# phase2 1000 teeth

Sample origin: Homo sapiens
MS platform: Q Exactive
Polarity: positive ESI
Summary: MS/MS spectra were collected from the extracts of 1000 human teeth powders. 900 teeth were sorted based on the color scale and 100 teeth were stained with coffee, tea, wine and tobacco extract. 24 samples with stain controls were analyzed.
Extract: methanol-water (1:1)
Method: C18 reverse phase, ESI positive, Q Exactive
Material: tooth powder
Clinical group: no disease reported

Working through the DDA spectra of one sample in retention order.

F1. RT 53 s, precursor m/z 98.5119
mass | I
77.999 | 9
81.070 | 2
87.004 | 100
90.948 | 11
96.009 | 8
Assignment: No confident match or formula.

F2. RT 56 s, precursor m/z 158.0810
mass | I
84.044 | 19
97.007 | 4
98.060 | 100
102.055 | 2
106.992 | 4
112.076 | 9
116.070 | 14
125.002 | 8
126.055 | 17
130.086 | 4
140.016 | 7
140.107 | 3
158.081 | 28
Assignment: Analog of N-acetyl-dl-glutamic acid (CC(=O)NC(CCC(=O)O)C(=O)O); mass difference -31.9898, -O2. Likely C7H11NO3, observed as [M+H]+. The formula is firmer than the structure.
Annotated peaks: m/z 84.044 C4H6NO+ loss of C3H6O2; m/z 98.060 C5H8NO+ loss of C2H4O2; m/z 102.055 C4H8NO2+ loss of C3H4O; m/z 112.076 C6H10NO+ loss of CH2O2; m/z 116.070 C5H10NO2+ loss of C2H2O; m/z 126.055 C6H8NO2+ loss of CH4O; m/z 130.086 C6H12NO2+ loss of CO; m/z 158.081 C7H12NO3+ precursor

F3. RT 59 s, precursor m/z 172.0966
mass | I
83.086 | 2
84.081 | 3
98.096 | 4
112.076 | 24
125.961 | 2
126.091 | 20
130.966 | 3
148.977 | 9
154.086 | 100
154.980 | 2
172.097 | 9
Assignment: Likely formula C8H13NO3 ([M+H]+, ion C8H14NO3+). (p = 0.79).
Annotated peaks: m/z 98.096 C6H12N+ loss of C2H2O3; m/z 112.076 C6H10NO+ loss of C2H4O2; m/z 126.091 C7H12NO+ loss of CH2O2; m/z 154.086 C8H12NO2+ loss of H2O; m/z 172.097 C8H14NO3+ precursor

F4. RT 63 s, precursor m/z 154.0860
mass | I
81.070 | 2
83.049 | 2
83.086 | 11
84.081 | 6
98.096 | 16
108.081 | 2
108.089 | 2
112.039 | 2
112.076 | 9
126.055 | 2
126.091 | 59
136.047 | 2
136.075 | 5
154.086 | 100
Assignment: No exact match. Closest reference: 4-Methylcatechol, Cc1ccc(O)c(O)c1 ([M+H]+ 125.0597), shifted by +29.0265 (+CH3N). That gives C8H11NO2 ([M+H]+). The formula is firmer than the structure.
Annotated peaks: m/z 81.070 C6H9+ loss of C2H3NO2; m/z 83.049 C5H7O+ loss of C3H5NO; m/z 84.081 C5H10N+ loss of C3H2O2; m/z 98.096 C6H12N+ loss of C2O2; m/z 108.081 C7H10N+ loss of CH2O2; m/z 112.076 C6H10NO+ loss of C2H2O; m/z 126.091 C7H12NO+ loss of CO; m/z 136.075 C8H10NO+ loss of H2O; m/z 154.086 C8H12NO2+ precursor

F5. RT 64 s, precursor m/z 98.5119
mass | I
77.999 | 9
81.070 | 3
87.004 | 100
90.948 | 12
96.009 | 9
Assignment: No annotation.

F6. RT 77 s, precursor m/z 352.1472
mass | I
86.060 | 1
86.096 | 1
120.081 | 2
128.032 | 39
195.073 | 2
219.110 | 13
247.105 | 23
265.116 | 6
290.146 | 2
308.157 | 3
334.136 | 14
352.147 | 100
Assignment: Likely formula C14H23N3O6 ([M+Na]+, ion C14H23N3NaO6+). (p = 0.98).
Annotated peaks: m/z 120.081 C8H10N+; m/z 128.032 C3H7NNaO3+; m/z 195.073 C7H12N2NaO3+ loss of C7H11NO3; m/z 219.110 C10H16N2NaO2+ loss of C4H7NO4; m/z 247.105 C11H16N2NaO3+ loss of C3H7NO3; m/z 265.116 C11H18N2NaO4+ loss of C3H5NO2; m/z 308.157 C13H23N3NaO4+ loss of CO2; m/z 334.136 C14H21N3NaO5+ loss of H2O; m/z 352.147 C14H23N3NaO6+ precursor

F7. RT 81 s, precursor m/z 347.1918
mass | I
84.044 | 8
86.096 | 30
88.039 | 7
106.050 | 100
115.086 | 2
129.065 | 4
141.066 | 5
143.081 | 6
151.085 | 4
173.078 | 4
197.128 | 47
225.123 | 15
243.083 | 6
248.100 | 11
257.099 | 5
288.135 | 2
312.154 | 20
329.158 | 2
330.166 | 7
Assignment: Likely formula C14H23N3O6 ([M+NH4]+, ion C14H27N4O6+). (p = 0.95).
Annotated peaks: m/z 84.044 C4H6NO+; m/z 86.096 C5H12N+; m/z 88.039 C3H6NO2+; m/z 106.050 C3H8NO3+; m/z 129.065 C5H9N2O2+; m/z 141.066 C6H9N2O2+; m/z 143.081 C6H11N2O2+; m/z 197.128 C10H17N2O2+ loss of C4H10N2O4; m/z 225.123 C11H17N2O3+ loss of C3H10N2O3; m/z 312.154 C14H22N3O5+ loss of H2O + NH3; m/z 330.166 C14H24N3O6+ loss of NH3
Chance of each structure: Gln-Ile-Ser, CCC(C)C(NC(=O)C(N)CCC(N)=O)C(=O)NC(CO)C(=O)O as [M+H]+ (0.05); Gln-Leu-Ser, CC(C)CC(NC(=O)C(N)CCC(N)=O)C(=O)NC(CO)C(=O)O as [M+H]+ (0.05); CC(C)CC(NC(=O)C1CCC(=O)N1)C(=O)NC(CO)C(=O)O as [M+NH4]+ (in silico) (0.04); none of these (0.86)

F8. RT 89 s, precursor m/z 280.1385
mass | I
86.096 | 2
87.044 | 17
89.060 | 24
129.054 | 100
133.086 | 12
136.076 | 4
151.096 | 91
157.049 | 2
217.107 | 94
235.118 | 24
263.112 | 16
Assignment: Best ion formula, uncertain: C11H22NO7+. (p = 0.88).
Annotated peaks: m/z 87.044 C4H7O2+ loss of C7H15NO5; m/z 89.060 C4H9O2+ loss of C7H13NO5; m/z 129.054 C6H9O3+ loss of C5H13NO4; m/z 133.086 C6H13O3+ loss of C5H9NO4; m/z 151.096 C6H15O4+ loss of C5H7NO3; m/z 217.107 C10H17O5+ loss of CH5NO2; m/z 235.118 C10H19O6+ loss of CH3NO; m/z 263.112 C11H19O7+ loss of NH3

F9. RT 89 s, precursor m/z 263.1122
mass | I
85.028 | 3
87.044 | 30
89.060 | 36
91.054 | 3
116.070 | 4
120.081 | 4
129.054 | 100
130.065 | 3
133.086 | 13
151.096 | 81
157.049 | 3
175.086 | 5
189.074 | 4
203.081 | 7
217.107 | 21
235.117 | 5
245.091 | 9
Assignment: Composition C11H19O7+; not identified further. (p = 0.95).
Annotated peaks: m/z 87.044 C4H7O2+ loss of C7H12O5; m/z 89.060 C4H9O2+ loss of C7H10O5; m/z 129.054 C6H9O3+ loss of C5H10O4; m/z 133.086 C6H13O3+ loss of C5H6O4; m/z 151.096 C6H15O4+ loss of C5H4O3; m/z 217.107 C10H17O5+ loss of CH2O2; m/z 235.117 C10H19O6+ loss of CO
Chance of each structure for C11H18O7 [M+H]+: O=C1CCC(O)C(=O)OCCOCCOCCO1 (in silico) (0.08); CC(=COCCOCCOCCO)C(=O)OC=O (0.04); 1,4,7,10,13-pentaoxacyclohexadecane-14,16-dione, O=C1CC(=O)OCCOCCOCCOCCO1 (0.03); none of these (0.85)

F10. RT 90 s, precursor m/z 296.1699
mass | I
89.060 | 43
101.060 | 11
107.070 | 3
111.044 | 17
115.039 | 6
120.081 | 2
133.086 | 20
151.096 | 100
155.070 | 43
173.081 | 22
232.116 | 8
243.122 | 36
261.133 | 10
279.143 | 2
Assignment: Likely formula C12H22O7 ([M+NH4]+, ion C12H26NO7+). (p = 0.99).
Annotated peaks: m/z 89.060 C4H9O2+; m/z 101.060 C5H9O2+ loss of C7H17NO5; m/z 111.044 C6H7O2+ loss of C6H19NO5; m/z 115.039 C5H7O3+ loss of C7H19NO4; m/z 133.086 C6H13O3+ loss of C6H13NO4; m/z 151.096 C6H15O4+ loss of C6H11NO3; m/z 155.070 C8H11O3+ loss of C4H15NO4; m/z 243.122 C12H19O5+ loss of 2 H2O + NH3; m/z 261.133 C12H21O6+ loss of H2O + NH3

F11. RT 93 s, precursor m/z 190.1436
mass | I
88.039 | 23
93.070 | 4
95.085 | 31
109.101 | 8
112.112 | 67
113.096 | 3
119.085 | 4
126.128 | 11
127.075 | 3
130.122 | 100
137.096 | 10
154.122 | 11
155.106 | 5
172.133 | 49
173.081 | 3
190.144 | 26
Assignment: Likely formula C9H19NO3 ([M+H]+, ion C9H20NO3+). Likely class: Carboxylic acids and derivatives. (p = 0.99).
Annotated peaks: m/z 88.039 C3H6NO2+ loss of C6H14O; m/z 95.085 C7H11+ loss of C2H9NO3; m/z 109.101 C8H13+ loss of CH7NO3; m/z 112.112 C7H14N+ loss of C2H6O3; m/z 119.085 C9H11+ loss of H9NO3; m/z 126.128 C8H16N+ loss of CH2O2 + H2O; m/z 130.122 C7H16NO+ loss of C2H4O2; m/z 137.096 C9H13O+ loss of 2 H2O + NH3; m/z 154.122 C9H16NO+ loss of 2 H2O; m/z 155.106 C9H15O2+ loss of H2O + NH3; m/z 172.133 C9H18NO2+ loss of H2O; m/z 190.144 C9H20NO3+ precursor
Chance of each structure for C9H19NO3 [M+H]+: CCCCCC(O)C(N)CC(=O)O (in silico) (0.19); CCCCC(O)CC(N)CC(=O)O (in silico) (0.03); none of these (0.78)

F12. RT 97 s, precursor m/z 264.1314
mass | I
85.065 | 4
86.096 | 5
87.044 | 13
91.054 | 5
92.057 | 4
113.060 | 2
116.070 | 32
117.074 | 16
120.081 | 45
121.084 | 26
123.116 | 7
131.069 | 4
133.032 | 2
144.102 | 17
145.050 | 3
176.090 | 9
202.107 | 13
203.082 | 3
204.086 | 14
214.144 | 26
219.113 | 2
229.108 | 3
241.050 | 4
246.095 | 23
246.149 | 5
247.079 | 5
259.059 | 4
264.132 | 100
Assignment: Composition C11H19N3NaO3+; not identified further. Likely class: Carboxylic acids and derivatives. This ion alone may not settle the call. (p = 0.97).
Annotated peaks: m/z 85.065 C5H9O+ loss of C6H10N3NaO2; m/z 86.096 C5H12N+ loss of C6H7N2NaO3; m/z 87.044 C4H7O2+ loss of C7H12N3NaO; m/z 91.054 C7H7+ loss of C4H12N3NaO3; m/z 113.060 C6H9O2+ loss of C5H10N3NaO; m/z 116.070 C5H10NO2+ loss of C6H9N2NaO; m/z 120.081 C8H10N+ loss of C3H9N2NaO3; m/z 123.116 C9H15+ loss of C2H4N3NaO3; m/z 144.102 C7H14NO2+ loss of C4H5N2NaO; m/z 202.107 C10H15N2NaO+•; m/z 204.086 C9H13N2NaO2+•; m/z 264.132 C11H19N3NaO3+ precursor

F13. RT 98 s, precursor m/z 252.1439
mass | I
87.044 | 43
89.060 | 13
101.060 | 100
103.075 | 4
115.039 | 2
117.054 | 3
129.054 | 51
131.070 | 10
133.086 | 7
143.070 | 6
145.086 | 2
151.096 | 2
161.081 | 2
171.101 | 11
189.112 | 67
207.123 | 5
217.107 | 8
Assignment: Composition C10H22NO6+; not identified further. (p = 1.00).
Annotated peaks: m/z 87.044 C4H7O2+ loss of C6H15NO4; m/z 89.060 C4H9O2+ loss of C6H13NO4; m/z 101.060 C5H9O2+ loss of C5H13NO4; m/z 103.075 C5H11O2+ loss of C5H11NO4; m/z 129.054 C6H9O3+ loss of C4H13NO3; m/z 131.070 C6H11O3+ loss of C4H11NO3; m/z 133.086 C6H13O3+ loss of C4H9NO3; m/z 143.070 C7H11O3+ loss of C3H11NO3; m/z 171.101 C9H15O3+ loss of CH7NO3; m/z 189.112 C9H17O4+ loss of CH5NO2; m/z 207.123 C9H19O5+ loss of CH3NO; m/z 217.107 C10H17O5+ loss of H2O + NH3

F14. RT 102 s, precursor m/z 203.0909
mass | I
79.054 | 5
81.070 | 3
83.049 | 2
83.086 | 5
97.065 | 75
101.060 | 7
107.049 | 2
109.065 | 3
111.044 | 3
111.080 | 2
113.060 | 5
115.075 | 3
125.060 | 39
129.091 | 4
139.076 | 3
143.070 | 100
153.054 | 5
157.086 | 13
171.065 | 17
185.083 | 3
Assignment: Likely formula C9H14O5 ([M+H]+, ion C9H15O5+). (p = 0.87).
Annotated peaks: m/z 79.054 C6H7+ loss of C3H8O5; m/z 83.086 C6H11+ loss of C3H4O5; m/z 97.065 C6H9O+ loss of C3H6O4; m/z 101.060 C5H9O2+ loss of C4H6O3; m/z 113.060 C6H9O2+ loss of C3H6O3; m/z 125.060 C7H9O2+ loss of C2H6O3; m/z 129.091 C7H13O2+ loss of C2H2O3; m/z 143.070 C7H11O3+ loss of C2H4O2; m/z 153.054 C8H9O3+ loss of CH6O2; m/z 157.086 C8H13O3+ loss of CH2O2; m/z 171.065 C8H11O4+ loss of CH4O

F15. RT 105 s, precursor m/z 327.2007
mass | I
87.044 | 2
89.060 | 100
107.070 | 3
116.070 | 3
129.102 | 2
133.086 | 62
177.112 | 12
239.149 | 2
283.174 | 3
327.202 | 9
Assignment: Composition C14H31O8+; not identified further. Likely class: Organooxygen compounds. (p = 1.00).
Annotated peaks: m/z 89.060 C4H9O2+; m/z 133.086 C6H13O3+ loss of C8H18O5; m/z 177.112 C8H17O4+ loss of C6H14O4; m/z 327.202 C14H31O8+ precursor

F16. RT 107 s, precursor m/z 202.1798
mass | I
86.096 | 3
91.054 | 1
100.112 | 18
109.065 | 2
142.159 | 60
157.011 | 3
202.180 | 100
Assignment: Likely formula C11H23NO2 ([M+H]+, ion C11H24NO2+). Likely class: Carboxylic acids and derivatives. (p = 0.98).
Annotated peaks: m/z 86.096 C5H12N+ loss of C6H12O2; m/z 100.112 C6H14N+ loss of C5H10O2; m/z 142.159 C9H20N+ loss of C2H4O2; m/z 202.180 C11H24NO2+ precursor

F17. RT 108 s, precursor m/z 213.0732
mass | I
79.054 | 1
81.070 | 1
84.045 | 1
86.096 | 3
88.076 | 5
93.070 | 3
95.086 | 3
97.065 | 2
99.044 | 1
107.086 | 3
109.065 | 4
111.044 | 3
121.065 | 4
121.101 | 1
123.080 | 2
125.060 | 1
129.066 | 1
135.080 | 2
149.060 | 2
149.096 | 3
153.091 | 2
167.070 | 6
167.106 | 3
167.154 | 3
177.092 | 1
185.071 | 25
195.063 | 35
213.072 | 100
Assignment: Likely formula C8H14O5 ([M+Na]+, ion C8H14NaO5+). (p = 0.97).
Annotated peaks: m/z 93.070 C7H9+ loss of CH5NaO5; m/z 95.086 C7H11+ loss of CH3NaO5; m/z 97.065 C6H9O+ loss of C2H5NaO4; m/z 109.065 C7H9O+ loss of CH5NaO4; m/z 111.044 C6H7O2+ loss of C2H7NaO3; m/z 121.065 C8H9O+ loss of H5NaO4; m/z 195.063 C8H12NaO4+ loss of H2O; m/z 213.072 C8H14NaO5+ precursor

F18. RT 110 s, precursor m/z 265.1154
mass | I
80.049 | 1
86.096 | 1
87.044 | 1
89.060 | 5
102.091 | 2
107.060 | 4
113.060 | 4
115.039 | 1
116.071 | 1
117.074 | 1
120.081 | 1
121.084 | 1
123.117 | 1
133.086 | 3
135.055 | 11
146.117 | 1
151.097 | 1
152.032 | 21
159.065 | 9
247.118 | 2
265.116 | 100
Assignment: Composition C11H18N2NaO4+; not identified further. This ion alone may not settle the call. (p = 0.92).
Annotated peaks: m/z 80.049 C5H6N+ loss of C6H12NNaO4; m/z 89.060 C4H9O2+ loss of C7H9N2NaO2; m/z 102.091 C5H12NO+ loss of C6H6NNaO3; m/z 107.060 C6H7N2+ loss of C5H11NaO4; m/z 113.060 C6H9O2+ loss of C5H9N2NaO2; m/z 116.071 C5H10NO2+ loss of C6H8NNaO2; m/z 120.081 C8H10N+ loss of C3H8NNaO4; m/z 133.086 C6H13O3+ loss of C5H5N2NaO; m/z 135.055 C7H7N2O+ loss of C4H11NaO3; m/z 151.097 C6H15O4+ loss of C5H3N2Na; m/z 152.032 C5H7NNaO3+ loss of C6H11NO; m/z 159.065 C7H11O4+ loss of C4H7N2Na; m/z 265.116 C11H18N2NaO4+ precursor

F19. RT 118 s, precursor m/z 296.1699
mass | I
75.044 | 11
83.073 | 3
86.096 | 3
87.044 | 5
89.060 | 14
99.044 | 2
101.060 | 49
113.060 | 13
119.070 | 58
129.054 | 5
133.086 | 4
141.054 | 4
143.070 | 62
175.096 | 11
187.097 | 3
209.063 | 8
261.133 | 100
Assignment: Likely formula C12H22O7 ([M+NH4]+, ion C12H26NO7+). (p = 0.99).
Annotated peaks: m/z 75.044 C3H7O2+; m/z 87.044 C4H7O2+; m/z 89.060 C4H9O2+; m/z 101.060 C5H9O2+ loss of C7H17NO5; m/z 113.060 C6H9O2+ loss of C6H17NO5; m/z 119.070 C5H11O3+ loss of C7H15NO4; m/z 129.054 C6H9O3+ loss of C6H17NO4; m/z 133.086 C6H13O3+ loss of C6H13NO4; m/z 143.070 C7H11O3+ loss of C5H15NO4; m/z 175.096 C8H15O4+ loss of C4H11NO3; m/z 261.133 C12H21O6+ loss of H2O + NH3

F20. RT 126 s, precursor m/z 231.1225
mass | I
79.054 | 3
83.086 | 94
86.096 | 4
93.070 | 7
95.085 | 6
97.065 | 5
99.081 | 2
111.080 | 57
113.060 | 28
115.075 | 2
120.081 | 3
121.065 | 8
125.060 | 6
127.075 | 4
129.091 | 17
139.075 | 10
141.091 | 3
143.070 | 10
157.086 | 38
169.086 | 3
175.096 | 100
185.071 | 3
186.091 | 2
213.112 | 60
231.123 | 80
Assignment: Composition C11H19O5+; not identified further. (p = 0.99).
Annotated peaks: m/z 83.086 C6H11+ loss of C5H8O5; m/z 93.070 C7H9+ loss of C4H10O5; m/z 95.085 C7H11+ loss of C4H8O5; m/z 97.065 C6H9O+ loss of C5H10O4; m/z 111.080 C7H11O+ loss of C4H8O4; m/z 113.060 C6H9O2+ loss of C5H10O3; m/z 121.065 C8H9O+ loss of C3H10O4; m/z 125.060 C7H9O2+ loss of C4H10O3; m/z 127.075 C7H11O2+ loss of C4H8O3; m/z 129.091 C7H13O2+ loss of C4H6O3; m/z 139.075 C8H11O2+ loss of C3H8O3; m/z 143.070 C7H11O3+ loss of C4H8O2; m/z 157.086 C8H13O3+ loss of C3H6O2; m/z 175.096 C8H15O4+ loss of C3H4O; m/z 213.112 C11H17O4+ loss of H2O; m/z 231.123 C11H19O5+ precursor

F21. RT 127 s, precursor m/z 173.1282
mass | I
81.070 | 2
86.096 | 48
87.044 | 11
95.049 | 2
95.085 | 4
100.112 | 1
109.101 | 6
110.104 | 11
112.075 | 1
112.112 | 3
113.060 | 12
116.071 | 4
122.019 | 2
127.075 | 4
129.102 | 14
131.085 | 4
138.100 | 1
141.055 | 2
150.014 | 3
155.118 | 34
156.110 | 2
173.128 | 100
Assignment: Likely formula C8H16N2O2 ([M+H]+, ion C8H17N2O2+). (p = 0.73).
Annotated peaks: m/z 86.096 C5H12N+ loss of C3H5NO2; m/z 87.044 C4H7O2+ loss of C4H10N2; m/z 95.049 C6H7O+ loss of C2H10N2O; m/z 95.085 C7H11+ loss of CH6N2O2; m/z 112.112 C7H14N+ loss of CH3NO2; m/z 113.060 C6H9O2+ loss of C2H8N2; m/z 116.071 C5H10NO2+ loss of C3H7N; m/z 127.075 C7H11O2+ loss of CH6N2; m/z 129.102 C6H13N2O+ loss of C2H4O; m/z 155.118 C8H15N2O+ loss of H2O; m/z 173.128 C8H17N2O2+ precursor

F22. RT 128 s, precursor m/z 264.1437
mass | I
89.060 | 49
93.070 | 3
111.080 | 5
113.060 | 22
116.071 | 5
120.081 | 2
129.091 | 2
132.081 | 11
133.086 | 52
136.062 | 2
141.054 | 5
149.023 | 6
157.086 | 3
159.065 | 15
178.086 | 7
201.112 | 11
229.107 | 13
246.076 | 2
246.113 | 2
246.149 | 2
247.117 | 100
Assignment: Composition C11H22NO6+; not identified further. (p = 0.97).
Annotated peaks: m/z 89.060 C4H9O2+ loss of C7H13NO4; m/z 111.080 C7H11O+ loss of C4H11NO5; m/z 113.060 C6H9O2+ loss of C5H13NO4; m/z 133.086 C6H13O3+ loss of C5H9NO3; m/z 141.054 C7H9O3+ loss of C4H13NO3; m/z 159.065 C7H11O4+ loss of C4H11NO2; m/z 178.086 C10H12NO2+ loss of CH10O4; m/z 201.112 C10H17O4+ loss of CH5NO2; m/z 229.107 C11H17O5+ loss of H2O + NH3; m/z 247.117 C11H19O6+ loss of NH3
